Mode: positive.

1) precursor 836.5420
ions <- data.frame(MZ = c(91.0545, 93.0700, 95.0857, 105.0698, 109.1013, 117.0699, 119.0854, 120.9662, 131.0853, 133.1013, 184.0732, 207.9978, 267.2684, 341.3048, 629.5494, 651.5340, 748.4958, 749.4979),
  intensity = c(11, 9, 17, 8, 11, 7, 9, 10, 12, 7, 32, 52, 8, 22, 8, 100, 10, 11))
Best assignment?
[M+H]+ of PS 40:6, C46H78NO10P (rule-based lipid annotation). Observed at 31.6 min.
Peaks: m/z 91.0545 C7H7+; m/z 93.0700 C7H9+; m/z 95.0857 C7H11+; m/z 105.0698 C8H9+; m/z 109.1013 C8H13+; m/z 117.0699 C9H9+; m/z 119.0854 C9H11+; m/z 131.0853 C10H11+; m/z 133.1013 C10H13+; m/z 267.2684 C18H35O+; m/z 341.3048 C21H41O3+; m/z 629.5494 C41H73O4+

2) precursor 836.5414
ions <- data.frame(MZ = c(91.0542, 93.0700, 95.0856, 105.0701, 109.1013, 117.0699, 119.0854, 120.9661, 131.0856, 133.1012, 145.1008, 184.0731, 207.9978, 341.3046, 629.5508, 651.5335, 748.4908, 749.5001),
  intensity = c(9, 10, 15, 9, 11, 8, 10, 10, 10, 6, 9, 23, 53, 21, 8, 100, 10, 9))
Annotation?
Level 3: PS 40:6 | C46H78NO10P | [M+H]+. Sum composition; the individual chains are not resolved. Observed at 34.9 min.
Peaks: m/z 91.0542 C7H7+; m/z 93.0700 C7H9+; m/z 95.0856 C7H11+; m/z 105.0701 C8H9+; m/z 109.1013 C8H13+; m/z 117.0699 C9H9+; m/z 119.0854 C9H11+; m/z 131.0856 C10H11+; m/z 133.1012 C10H13+; m/z 145.1008 C11H13+; m/z 341.3046 C21H41O3+; m/z 629.5508 C41H73O4+; m/z 748.4908 C42H71NO8P+ loss of C4H8O2

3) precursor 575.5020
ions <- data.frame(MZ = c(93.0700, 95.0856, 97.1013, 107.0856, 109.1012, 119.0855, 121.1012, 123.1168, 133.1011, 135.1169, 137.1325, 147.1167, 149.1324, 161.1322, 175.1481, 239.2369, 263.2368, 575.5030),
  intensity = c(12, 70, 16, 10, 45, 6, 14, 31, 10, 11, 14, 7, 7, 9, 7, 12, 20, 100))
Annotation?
The ion is C37H67O4+. Likely class: Glycerolipids. Observed at 43.3 min.
Peaks: m/z 93.0700 C7H9+; m/z 95.0856 C7H11+; m/z 97.1013 C7H13+; m/z 107.0856 C8H11+; m/z 109.1012 C8H13+; m/z 119.0855 C9H11+; m/z 121.1012 C9H13+; m/z 123.1168 C9H15+; m/z 133.1011 C10H13+; m/z 135.1169 C10H15+; m/z 137.1325 C10H17+; m/z 147.1167 C11H15+; m/z 149.1324 C11H17+; m/z 161.1322 C12H17+; m/z 175.1481 C13H19+; m/z 239.2369 C16H31O+; m/z 263.2368 C18H31O+; m/z 575.5030 C37H67O4+ (precursor)

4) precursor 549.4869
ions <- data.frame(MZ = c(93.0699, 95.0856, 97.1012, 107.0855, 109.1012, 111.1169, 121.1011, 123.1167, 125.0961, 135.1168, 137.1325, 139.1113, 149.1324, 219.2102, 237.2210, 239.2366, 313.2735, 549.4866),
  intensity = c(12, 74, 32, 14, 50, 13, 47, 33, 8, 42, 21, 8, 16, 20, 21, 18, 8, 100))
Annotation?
The ion is C35H65O4+. Likely class: Glycerolipids. Observed at 42.1 min.
Peaks: m/z 93.0699 C7H9+; m/z 95.0856 C7H11+; m/z 97.1012 C7H13+; m/z 107.0855 C8H11+; m/z 109.1012 C8H13+; m/z 111.1169 C8H15+; m/z 121.1011 C9H13+; m/z 123.1167 C9H15+; m/z 125.0961 C8H13O+; m/z 135.1168 C10H15+; m/z 137.1325 C10H17+; m/z 139.1113 C9H15O+; m/z 149.1324 C11H17+; m/z 219.2102 C16H27+; m/z 237.2210 C16H29O+; m/z 239.2366 C16H31O+; m/z 313.2735 C19H37O3+; m/z 549.4866 C35H65O4+ (precursor)

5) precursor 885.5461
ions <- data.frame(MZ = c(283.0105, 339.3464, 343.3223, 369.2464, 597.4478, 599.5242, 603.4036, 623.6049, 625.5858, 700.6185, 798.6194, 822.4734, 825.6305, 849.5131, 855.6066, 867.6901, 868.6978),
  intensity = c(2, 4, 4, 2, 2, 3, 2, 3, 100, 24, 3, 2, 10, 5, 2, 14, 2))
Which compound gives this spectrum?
No annotation. Observed at 42.0 min.

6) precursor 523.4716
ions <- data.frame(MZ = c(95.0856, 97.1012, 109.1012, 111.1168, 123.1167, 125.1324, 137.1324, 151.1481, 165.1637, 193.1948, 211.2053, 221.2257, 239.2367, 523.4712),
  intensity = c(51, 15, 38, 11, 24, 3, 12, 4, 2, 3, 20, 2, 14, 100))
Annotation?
The ion is C33H63O4+. Likely class: Glycerolipids. Observed at 38.6 min.
Peaks: m/z 95.0856 C7H11+; m/z 97.1012 C7H13+; m/z 109.1012 C8H13+; m/z 111.1168 C8H15+; m/z 123.1167 C9H15+; m/z 125.1324 C9H17+; m/z 137.1324 C10H17+; m/z 151.1481 C11H19+; m/z 193.1948 C14H25+; m/z 211.2053 C14H27O+; m/z 221.2257 C16H29+; m/z 239.2367 C16H31O+; m/z 523.4712 C33H63O4+ (precursor)

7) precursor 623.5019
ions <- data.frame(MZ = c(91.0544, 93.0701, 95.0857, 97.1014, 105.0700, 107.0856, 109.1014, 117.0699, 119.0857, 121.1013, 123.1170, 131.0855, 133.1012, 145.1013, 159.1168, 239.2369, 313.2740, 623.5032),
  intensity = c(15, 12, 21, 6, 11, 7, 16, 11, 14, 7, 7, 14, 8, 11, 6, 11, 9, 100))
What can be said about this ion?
Likely formula C41H68O5 ([M+H-H2O]+, ion C41H67O4+). Likely class: Glycerolipids. Observed at 41.4 min.
Peaks: m/z 91.0544 C7H7+; m/z 93.0701 C7H9+; m/z 95.0857 C7H11+; m/z 97.1014 C7H13+; m/z 105.0700 C8H9+; m/z 107.0856 C8H11+; m/z 109.1014 C8H13+; m/z 117.0699 C9H9+; m/z 119.0857 C9H11+; m/z 121.1013 C9H13+; m/z 123.1170 C9H15+; m/z 131.0855 C10H11+; m/z 133.1012 C10H13+; m/z 145.1013 C11H13+; m/z 159.1168 C12H15+; m/z 239.2369 C16H31O+; m/z 313.2740 C19H37O3+; m/z 623.5032 C41H67O4+ (precursor)

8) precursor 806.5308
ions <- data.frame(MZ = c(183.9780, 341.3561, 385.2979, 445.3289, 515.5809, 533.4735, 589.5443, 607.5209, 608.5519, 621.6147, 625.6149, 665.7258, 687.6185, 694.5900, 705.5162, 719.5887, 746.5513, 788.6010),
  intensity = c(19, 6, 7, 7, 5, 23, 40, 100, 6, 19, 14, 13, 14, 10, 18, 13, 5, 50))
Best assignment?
No confident match or formula. Observed at 45.1 min.

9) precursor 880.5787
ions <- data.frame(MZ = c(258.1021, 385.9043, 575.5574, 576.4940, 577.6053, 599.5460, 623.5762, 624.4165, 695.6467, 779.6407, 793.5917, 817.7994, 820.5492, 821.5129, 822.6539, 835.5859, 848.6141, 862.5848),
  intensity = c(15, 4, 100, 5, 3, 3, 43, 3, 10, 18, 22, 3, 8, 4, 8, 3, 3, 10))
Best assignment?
Unknown. Observed at 42.0 min.

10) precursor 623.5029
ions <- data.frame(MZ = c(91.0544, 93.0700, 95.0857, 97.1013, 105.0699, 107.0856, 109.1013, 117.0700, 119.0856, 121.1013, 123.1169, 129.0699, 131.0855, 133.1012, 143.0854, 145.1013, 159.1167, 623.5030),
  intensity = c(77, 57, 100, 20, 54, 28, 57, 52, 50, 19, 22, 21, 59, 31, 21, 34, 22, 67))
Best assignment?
Likely formula C41H68O5 ([M+H-H2O]+, ion C41H67O4+). Observed at 39.4 min.
Peaks: m/z 91.0544 C7H7+; m/z 93.0700 C7H9+; m/z 95.0857 C7H11+; m/z 97.1013 C7H13+; m/z 105.0699 C8H9+; m/z 107.0856 C8H11+; m/z 109.1013 C8H13+; m/z 117.0700 C9H9+; m/z 119.0856 C9H11+; m/z 121.1013 C9H13+; m/z 123.1169 C9H15+; m/z 129.0699 C10H9+; m/z 131.0855 C10H11+; m/z 133.1012 C10H13+; m/z 143.0854 C11H11+; m/z 145.1013 C11H13+; m/z 159.1167 C12H15+; m/z 623.5030 C41H67O4+ (precursor)

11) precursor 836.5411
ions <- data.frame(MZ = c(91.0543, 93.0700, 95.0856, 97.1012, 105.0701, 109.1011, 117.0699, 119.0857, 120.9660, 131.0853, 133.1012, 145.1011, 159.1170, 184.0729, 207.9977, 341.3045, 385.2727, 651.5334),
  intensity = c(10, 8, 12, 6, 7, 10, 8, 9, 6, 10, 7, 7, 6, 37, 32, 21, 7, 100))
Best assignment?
Level 3: PS 40:6 | C46H78NO10P | [M+H]+. Only the total of carbons and double bonds is known. Observed at 33.8 min.
Peaks: m/z 91.0543 C7H7+; m/z 93.0700 C7H9+; m/z 95.0856 C7H11+; m/z 97.1012 C7H13+; m/z 105.0701 C8H9+; m/z 109.1011 C8H13+; m/z 117.0699 C9H9+; m/z 119.0857 C9H11+; m/z 131.0853 C10H11+; m/z 133.1012 C10H13+; m/z 145.1011 C11H13+; m/z 159.1170 C12H15+; m/z 341.3045 C21H41O3+

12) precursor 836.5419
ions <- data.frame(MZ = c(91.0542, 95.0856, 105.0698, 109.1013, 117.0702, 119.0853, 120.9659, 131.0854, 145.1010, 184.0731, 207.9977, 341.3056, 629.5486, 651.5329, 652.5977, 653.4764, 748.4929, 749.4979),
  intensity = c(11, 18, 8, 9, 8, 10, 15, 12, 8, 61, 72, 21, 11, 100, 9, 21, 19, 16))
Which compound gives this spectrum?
Fragments are those of a phosphatidylserine. Mass fits PS 40:6, C46H78NO10P, as [M+H]+. Observed at 30.5 min.
Peaks: m/z 91.0542 C7H7+; m/z 95.0856 C7H11+; m/z 105.0698 C8H9+; m/z 109.1013 C8H13+; m/z 117.0702 C9H9+; m/z 119.0853 C9H11+; m/z 131.0854 C10H11+; m/z 145.1010 C11H13+; m/z 341.3056 C21H41O3+; m/z 629.5486 C41H73O4+; m/z 748.4929 C42H71NO8P+ loss of C4H8O2

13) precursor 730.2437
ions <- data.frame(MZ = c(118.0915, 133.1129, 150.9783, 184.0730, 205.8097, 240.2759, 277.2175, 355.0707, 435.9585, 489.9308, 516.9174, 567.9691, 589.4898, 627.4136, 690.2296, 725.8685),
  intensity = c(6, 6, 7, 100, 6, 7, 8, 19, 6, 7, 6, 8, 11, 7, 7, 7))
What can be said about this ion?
Unassigned. Observed at 35.6 min.

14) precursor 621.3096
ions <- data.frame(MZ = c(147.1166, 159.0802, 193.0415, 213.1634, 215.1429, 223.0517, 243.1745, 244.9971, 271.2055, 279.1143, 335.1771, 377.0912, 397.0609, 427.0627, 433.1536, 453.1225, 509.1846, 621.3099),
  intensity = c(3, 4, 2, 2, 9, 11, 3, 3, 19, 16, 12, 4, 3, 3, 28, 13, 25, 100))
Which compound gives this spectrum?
Likely formula C33H50O7P2 ([M+H]+, ion C33H51O7P2+). Observed at 36.9 min.
Candidates for C33H50O7P2 [M+H]+, with the chance of each: CC(C)(C)c1ccc(OP2OCC3(CO2)COP(=O)(Oc2ccc(C(C)(C)C)cc2C(C)(C)C)OC3)c(C(C)(C)C)c1 0.30; CC(C)(C)c1ccc(OP2(=O)OCC3(CO2)COP(=O)(c2ccc(C(C)(C)C)cc2C(C)(C)C)OC3)c(C(C)(C)C)c1 (in silico) 0.04; something else 0.66
Peaks: m/z 147.1166 C11H15+; m/z 159.0802 C11H11O+; m/z 213.1634 C16H21+; m/z 215.1429 C15H19O+; m/z 223.0517 C11H12O3P+; m/z 243.1745 C17H23O+; m/z 244.9971 C5H11O7P2+; m/z 271.2055 C19H27O+; m/z 279.1143 C15H20O3P+; m/z 335.1771 C19H28O3P+; m/z 377.0912 C15H23O7P2+; m/z 397.0609 C17H19O7P2+; m/z 433.1536 C19H31O7P2+; m/z 453.1225 C21H27O7P2+; m/z 509.1846 C25H35O7P2+; m/z 621.3099 C33H51O7P2+ (precursor)

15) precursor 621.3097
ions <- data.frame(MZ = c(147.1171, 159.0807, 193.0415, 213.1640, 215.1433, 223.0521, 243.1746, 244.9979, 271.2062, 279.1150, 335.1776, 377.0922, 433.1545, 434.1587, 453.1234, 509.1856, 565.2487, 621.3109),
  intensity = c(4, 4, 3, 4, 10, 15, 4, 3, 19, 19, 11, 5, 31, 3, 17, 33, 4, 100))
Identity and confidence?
Likely formula C33H50O7P2 ([M+H]+, ion C33H51O7P2+). Likely class: Benzene and substituted derivatives. Observed at 33.3 min.
Candidates for C33H50O7P2 [M+H]+, with the chance of each: CC(C)(C)c1ccc(OP2OCC3(CO2)COP(=O)(Oc2ccc(C(C)(C)C)cc2C(C)(C)C)OC3)c(C(C)(C)C)c1 0.30; CC(C)(C)c1ccc(OP2(=O)OCC3(CO2)COP(=O)(c2ccc(C(C)(C)C)cc2C(C)(C)C)OC3)c(C(C)(C)C)c1 (in silico) 0.04; something else 0.66
Peaks: m/z 147.1171 C11H15+; m/z 159.0807 C11H11O+; m/z 213.1640 C16H21+; m/z 215.1433 C15H19O+; m/z 223.0521 C11H12O3P+; m/z 243.1746 C17H23O+; m/z 244.9979 C5H11O7P2+; m/z 271.2062 C19H27O+; m/z 279.1150 C15H20O3P+; m/z 335.1776 C19H28O3P+; m/z 377.0922 C15H23O7P2+; m/z 433.1545 C19H31O7P2+; m/z 453.1234 C21H27O7P2+; m/z 509.1856 C25H35O7P2+; m/z 565.2487 C29H43O7P2+ loss of C4H8; m/z 621.3109 C33H51O7P2+ (precursor)

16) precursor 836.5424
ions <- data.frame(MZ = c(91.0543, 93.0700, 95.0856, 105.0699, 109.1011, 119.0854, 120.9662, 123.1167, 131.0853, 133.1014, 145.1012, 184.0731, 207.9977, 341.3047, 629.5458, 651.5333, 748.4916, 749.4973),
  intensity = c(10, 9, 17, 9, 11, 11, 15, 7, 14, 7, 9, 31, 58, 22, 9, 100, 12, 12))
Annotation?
Level 3: PS 40:6 | C46H78NO10P | [M+H]+. Only the total of carbons and double bonds is known. Observed at 32.7 min.
Peaks: m/z 91.0543 C7H7+; m/z 93.0700 C7H9+; m/z 95.0856 C7H11+; m/z 105.0699 C8H9+; m/z 109.1011 C8H13+; m/z 119.0854 C9H11+; m/z 123.1167 C9H15+; m/z 131.0853 C10H11+; m/z 133.1014 C10H13+; m/z 145.1012 C11H13+; m/z 341.3047 C21H41O3+; m/z 748.4916 C42H71NO8P+ loss of C4H8O2

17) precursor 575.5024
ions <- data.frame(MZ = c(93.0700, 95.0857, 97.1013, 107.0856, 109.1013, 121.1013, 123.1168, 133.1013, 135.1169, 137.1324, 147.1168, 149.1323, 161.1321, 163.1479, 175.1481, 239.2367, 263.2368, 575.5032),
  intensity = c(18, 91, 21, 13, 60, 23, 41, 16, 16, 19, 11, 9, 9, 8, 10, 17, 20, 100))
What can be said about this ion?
The ion is C37H67O4+. Likely class: Glycerolipids. Observed at 40.2 min.
Peaks: m/z 93.0700 C7H9+; m/z 95.0857 C7H11+; m/z 97.1013 C7H13+; m/z 107.0856 C8H11+; m/z 109.1013 C8H13+; m/z 121.1013 C9H13+; m/z 123.1168 C9H15+; m/z 133.1013 C10H13+; m/z 135.1169 C10H15+; m/z 137.1324 C10H17+; m/z 147.1168 C11H15+; m/z 149.1323 C11H17+; m/z 161.1321 C12H17+; m/z 163.1479 C12H19+; m/z 175.1481 C13H19+; m/z 239.2367 C16H31O+; m/z 263.2368 C18H31O+; m/z 575.5032 C37H67O4+ (precursor)

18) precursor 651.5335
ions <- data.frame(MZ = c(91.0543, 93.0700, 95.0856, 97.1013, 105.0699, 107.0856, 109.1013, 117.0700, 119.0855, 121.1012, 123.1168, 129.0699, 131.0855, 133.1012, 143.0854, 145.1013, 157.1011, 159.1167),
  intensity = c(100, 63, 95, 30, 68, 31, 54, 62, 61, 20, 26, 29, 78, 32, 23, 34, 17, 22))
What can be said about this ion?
Likely formula C43H72O5 ([M+H-H2O]+, ion C43H71O4+). Observed at 46.2 min.
Peaks: m/z 91.0543 C7H7+; m/z 93.0700 C7H9+; m/z 95.0856 C7H11+; m/z 97.1013 C7H13+; m/z 105.0699 C8H9+; m/z 107.0856 C8H11+; m/z 109.1013 C8H13+; m/z 117.0700 C9H9+; m/z 119.0855 C9H11+; m/z 121.1012 C9H13+; m/z 123.1168 C9H15+; m/z 129.0699 C10H9+; m/z 131.0855 C10H11+; m/z 133.1012 C10H13+; m/z 143.0854 C11H11+; m/z 145.1013 C11H13+; m/z 157.1011 C12H13+; m/z 159.1167 C12H15+

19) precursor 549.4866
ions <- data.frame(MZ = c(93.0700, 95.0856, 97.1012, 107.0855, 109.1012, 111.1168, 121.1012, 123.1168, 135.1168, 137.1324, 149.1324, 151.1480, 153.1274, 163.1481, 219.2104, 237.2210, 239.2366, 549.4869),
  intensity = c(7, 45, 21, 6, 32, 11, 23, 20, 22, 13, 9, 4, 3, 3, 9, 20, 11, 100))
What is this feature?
Likely formula C35H66O5 ([M+H-H2O]+, ion C35H65O4+). Likely class: Glycerolipids. Observed at 39.9 min.
Peaks: m/z 93.0700 C7H9+; m/z 95.0856 C7H11+; m/z 97.1012 C7H13+; m/z 107.0855 C8H11+; m/z 109.1012 C8H13+; m/z 111.1168 C8H15+; m/z 121.1012 C9H13+; m/z 123.1168 C9H15+; m/z 135.1168 C10H15+; m/z 137.1324 C10H17+; m/z 149.1324 C11H17+; m/z 151.1480 C11H19+; m/z 153.1274 C10H17O+; m/z 163.1481 C12H19+; m/z 219.2104 C16H27+; m/z 237.2210 C16H29O+; m/z 239.2366 C16H31O+; m/z 549.4869 C35H65O4+ (precursor)

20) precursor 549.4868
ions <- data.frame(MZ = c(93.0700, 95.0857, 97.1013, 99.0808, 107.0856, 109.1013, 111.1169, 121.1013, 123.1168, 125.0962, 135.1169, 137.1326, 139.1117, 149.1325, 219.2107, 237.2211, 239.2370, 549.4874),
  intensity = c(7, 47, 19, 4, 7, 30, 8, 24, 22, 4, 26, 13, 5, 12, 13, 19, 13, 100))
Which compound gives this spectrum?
Likely formula C35H66O5 ([M+H-H2O]+, ion C35H65O4+). Likely class: Glycerolipids. Observed at 41.0 min.
Peaks: m/z 93.0700 C7H9+; m/z 95.0857 C7H11+; m/z 97.1013 C7H13+; m/z 99.0808 C6H11O+; m/z 107.0856 C8H11+; m/z 109.1013 C8H13+; m/z 111.1169 C8H15+; m/z 121.1013 C9H13+; m/z 123.1168 C9H15+; m/z 125.0962 C8H13O+; m/z 135.1169 C10H15+; m/z 137.1326 C10H17+; m/z 139.1117 C9H15O+; m/z 149.1325 C11H17+; m/z 219.2107 C16H27+; m/z 237.2211 C16H29O+; m/z 239.2370 C16H31O+; m/z 549.4874 C35H65O4+ (precursor)

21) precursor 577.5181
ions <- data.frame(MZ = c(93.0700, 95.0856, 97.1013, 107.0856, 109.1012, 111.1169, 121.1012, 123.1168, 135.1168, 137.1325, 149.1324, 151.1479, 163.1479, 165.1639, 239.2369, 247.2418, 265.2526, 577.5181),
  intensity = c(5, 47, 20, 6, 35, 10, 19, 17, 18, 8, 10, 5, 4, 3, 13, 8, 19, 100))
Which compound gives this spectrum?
The ion is C37H69O4+. Likely class: Glycerolipids. Observed at 45.5 min.
Peaks: m/z 93.0700 C7H9+; m/z 95.0856 C7H11+; m/z 97.1013 C7H13+; m/z 107.0856 C8H11+; m/z 109.1012 C8H13+; m/z 111.1169 C8H15+; m/z 121.1012 C9H13+; m/z 123.1168 C9H15+; m/z 135.1168 C10H15+; m/z 137.1325 C10H17+; m/z 149.1324 C11H17+; m/z 151.1479 C11H19+; m/z 163.1479 C12H19+; m/z 165.1639 C12H21+; m/z 239.2369 C16H31O+; m/z 247.2418 C18H31+; m/z 265.2526 C18H33O+; m/z 577.5181 C37H69O4+ (precursor)

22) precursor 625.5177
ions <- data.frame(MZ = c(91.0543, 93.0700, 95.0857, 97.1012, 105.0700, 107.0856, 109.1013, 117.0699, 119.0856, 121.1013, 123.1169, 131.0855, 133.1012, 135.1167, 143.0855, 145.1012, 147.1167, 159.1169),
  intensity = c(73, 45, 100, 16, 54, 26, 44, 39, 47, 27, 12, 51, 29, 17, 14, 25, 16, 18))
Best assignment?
Likely formula C41H70O5 ([M+H-H2O]+, ion C41H69O4+). Observed at 42.4 min.
Peaks: m/z 91.0543 C7H7+; m/z 93.0700 C7H9+; m/z 95.0857 C7H11+; m/z 97.1012 C7H13+; m/z 105.0700 C8H9+; m/z 107.0856 C8H11+; m/z 109.1013 C8H13+; m/z 117.0699 C9H9+; m/z 119.0856 C9H11+; m/z 121.1013 C9H13+; m/z 123.1169 C9H15+; m/z 131.0855 C10H11+; m/z 133.1012 C10H13+; m/z 135.1167 C10H15+; m/z 143.0855 C11H11+; m/z 145.1012 C11H13+; m/z 147.1167 C11H15+; m/z 159.1169 C12H15+

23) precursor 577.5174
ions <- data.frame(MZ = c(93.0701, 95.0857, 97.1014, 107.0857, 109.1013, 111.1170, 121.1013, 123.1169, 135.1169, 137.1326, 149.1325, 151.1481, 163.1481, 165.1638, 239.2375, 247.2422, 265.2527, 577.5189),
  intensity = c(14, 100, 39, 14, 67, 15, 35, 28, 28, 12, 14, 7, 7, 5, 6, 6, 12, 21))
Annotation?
The ion is C37H69O4+. Observed at 46.5 min.
Peaks: m/z 93.0701 C7H9+; m/z 95.0857 C7H11+; m/z 97.1014 C7H13+; m/z 107.0857 C8H11+; m/z 109.1013 C8H13+; m/z 111.1170 C8H15+; m/z 121.1013 C9H13+; m/z 123.1169 C9H15+; m/z 135.1169 C10H15+; m/z 137.1326 C10H17+; m/z 149.1325 C11H17+; m/z 151.1481 C11H19+; m/z 163.1481 C12H19+; m/z 165.1638 C12H21+; m/z 239.2375 C16H31O+; m/z 247.2422 C18H31+; m/z 265.2527 C18H33O+; m/z 577.5189 C37H69O4+ (precursor)

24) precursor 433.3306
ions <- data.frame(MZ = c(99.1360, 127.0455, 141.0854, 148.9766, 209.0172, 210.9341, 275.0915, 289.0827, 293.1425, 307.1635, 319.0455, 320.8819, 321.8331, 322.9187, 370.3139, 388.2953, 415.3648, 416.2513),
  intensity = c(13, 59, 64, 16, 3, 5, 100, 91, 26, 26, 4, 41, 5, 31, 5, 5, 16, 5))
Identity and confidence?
No confident match or formula. Observed at 46.5 min.

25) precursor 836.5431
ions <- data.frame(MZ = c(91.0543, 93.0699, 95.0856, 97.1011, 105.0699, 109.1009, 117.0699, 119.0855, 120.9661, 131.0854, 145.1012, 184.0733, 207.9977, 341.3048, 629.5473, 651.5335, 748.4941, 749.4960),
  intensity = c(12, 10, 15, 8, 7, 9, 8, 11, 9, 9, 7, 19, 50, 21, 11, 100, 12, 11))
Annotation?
Level 3: PS 40:6 | C46H78NO10P | [M+H]+. Observed at 35.9 min.
Peaks: m/z 91.0543 C7H7+; m/z 93.0699 C7H9+; m/z 95.0856 C7H11+; m/z 97.1011 C7H13+; m/z 105.0699 C8H9+; m/z 109.1009 C8H13+; m/z 117.0699 C9H9+; m/z 119.0855 C9H11+; m/z 131.0854 C10H11+; m/z 145.1012 C11H13+; m/z 341.3048 C21H41O3+; m/z 748.4941 C42H71NO8P+ loss of C4H8O2

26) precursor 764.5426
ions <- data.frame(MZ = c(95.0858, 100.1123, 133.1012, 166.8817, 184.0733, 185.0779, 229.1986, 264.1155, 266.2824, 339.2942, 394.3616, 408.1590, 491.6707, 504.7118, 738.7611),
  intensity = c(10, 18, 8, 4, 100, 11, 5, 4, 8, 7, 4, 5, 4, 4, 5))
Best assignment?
[M+H]+ of PS 34:0, C40H78NO10P. Observed at 44.1 min.
Peaks: m/z 95.0858 C7H11+; m/z 100.1123 C6H14N+; m/z 133.1012 C10H13+; m/z 184.0733 C5H15NO4P+

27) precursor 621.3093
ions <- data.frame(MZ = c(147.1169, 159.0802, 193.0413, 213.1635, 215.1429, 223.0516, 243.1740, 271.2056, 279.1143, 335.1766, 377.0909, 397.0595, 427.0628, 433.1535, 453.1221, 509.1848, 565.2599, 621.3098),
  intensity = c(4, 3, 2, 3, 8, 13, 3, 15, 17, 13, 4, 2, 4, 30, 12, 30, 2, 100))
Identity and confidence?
Likely formula C33H50O7P2 ([M+H]+, ion C33H51O7P2+). Likely class: Benzene and substituted derivatives. Observed at 38.0 min.
Candidates for C33H50O7P2 [M+H]+, with the chance of each: CC(C)(C)c1ccc(OP2OCC3(CO2)COP(=O)(Oc2ccc(C(C)(C)C)cc2C(C)(C)C)OC3)c(C(C)(C)C)c1 0.30; CC(C)(C)c1ccc(OP2(=O)OCC3(CO2)COP(=O)(c2ccc(C(C)(C)C)cc2C(C)(C)C)OC3)c(C(C)(C)C)c1 (in silico) 0.04; something else 0.66
Peaks: m/z 147.1169 C11H15+; m/z 159.0802 C11H11O+; m/z 213.1635 C16H21+; m/z 215.1429 C15H19O+; m/z 223.0516 C11H12O3P+; m/z 243.1740 C17H23O+; m/z 271.2056 C19H27O+; m/z 279.1143 C15H20O3P+; m/z 335.1766 C19H28O3P+; m/z 377.0909 C15H23O7P2+; m/z 397.0595 C17H19O7P2+; m/z 433.1535 C19H31O7P2+; m/z 453.1221 C21H27O7P2+; m/z 509.1848 C25H35O7P2+; m/z 621.3098 C33H51O7P2+ (precursor)

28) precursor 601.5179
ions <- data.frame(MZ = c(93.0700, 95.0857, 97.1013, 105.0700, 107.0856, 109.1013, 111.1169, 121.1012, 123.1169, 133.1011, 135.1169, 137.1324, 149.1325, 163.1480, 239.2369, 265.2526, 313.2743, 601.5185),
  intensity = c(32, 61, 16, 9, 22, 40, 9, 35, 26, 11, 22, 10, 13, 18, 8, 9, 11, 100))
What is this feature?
Likely formula C39H70O5 ([M+H-H2O]+, ion C39H69O4+). Likely class: Glycerolipids. Observed at 45.1 min.
Peaks: m/z 93.0700 C7H9+; m/z 95.0857 C7H11+; m/z 97.1013 C7H13+; m/z 105.0700 C8H9+; m/z 107.0856 C8H11+; m/z 109.1013 C8H13+; m/z 111.1169 C8H15+; m/z 121.1012 C9H13+; m/z 123.1169 C9H15+; m/z 133.1011 C10H13+; m/z 135.1169 C10H15+; m/z 137.1324 C10H17+; m/z 149.1325 C11H17+; m/z 163.1480 C12H19+; m/z 239.2369 C16H31O+; m/z 265.2526 C18H33O+; m/z 313.2743 C19H37O3+; m/z 601.5185 C39H69O4+ (precursor)

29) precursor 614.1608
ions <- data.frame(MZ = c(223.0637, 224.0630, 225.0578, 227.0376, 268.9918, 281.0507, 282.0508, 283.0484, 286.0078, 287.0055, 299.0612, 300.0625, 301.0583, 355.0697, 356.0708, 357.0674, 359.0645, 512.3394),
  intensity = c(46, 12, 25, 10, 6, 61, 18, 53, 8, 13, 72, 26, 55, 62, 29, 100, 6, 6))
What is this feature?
Unassigned. Observed at 40.9 min.

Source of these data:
Organism or sample type: Mus musculus
Instrument: LTQ Orbitrap Velos Pro
Run details: method: lipidomics LC-MS/MS positive mode, LTQ Orbitrap Velos Pro; time: 4 days; material: lung
Data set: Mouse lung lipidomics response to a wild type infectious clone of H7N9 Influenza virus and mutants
Keywords: omics, lipidomics, H7N9
